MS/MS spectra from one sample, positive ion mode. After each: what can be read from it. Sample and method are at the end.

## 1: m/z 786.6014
184.0732 Th / 100 (C5H15NO4P+)
86.0970 Th / 19 (C5H12N+)
124.9997 Th / 11 (C2H6O4P+)
280.9077 Th / 2
Identity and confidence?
Ion formula C44H85NO8P+; adduct and structure open. Class: Glycerophospholipids. tR 1076 s.

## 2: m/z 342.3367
283.2629 Th / 100 (C18H35O2+ loss of C3H9N)
342.3368 Th / 92 (precursor)
69.9872 Th / 7
57.0706 Th / 5 (C4H9+)
Which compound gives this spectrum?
Ion formula C21H44NO2+; adduct and structure open. Class: Organonitrogen compounds. tR 1104 s.

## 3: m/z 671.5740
671.5736 Th / 100 (precursor)
303.2295 Th / 16 (C18H32NaO2+)
369.3511 Th / 13
233.1538 Th / 6 (C15H21O2+)
135.1160 Th / 4
73.0287 Th / 4 (C3H5O2+)
81.0704 Th / 4 (C6H9+)
401.0239 Th / 4
147.1171 Th / 3 (C11H15+)
161.1989 Th / 3
230.0411 Th / 3
450.0127 Th / 3
What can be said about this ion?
Lipid CE 18:2 (C45H76O2, [M+Na]+); chains and positions are not fixed. tR 1163 s.

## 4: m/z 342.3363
283.2631 Th / 100 (C18H35O2+ loss of C3H9N)
342.3365 Th / 46 (precursor)
179.2052 Th / 4
247.7769 Th / 4
Annotation?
Ion formula C21H44NO2+; adduct and structure open. tR 1164 s.

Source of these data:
Species: Homo sapiens
Mass spectrometer: Q-Exactive HF
Sample metadata: time: after training; treatment: after mindfulness training
Title: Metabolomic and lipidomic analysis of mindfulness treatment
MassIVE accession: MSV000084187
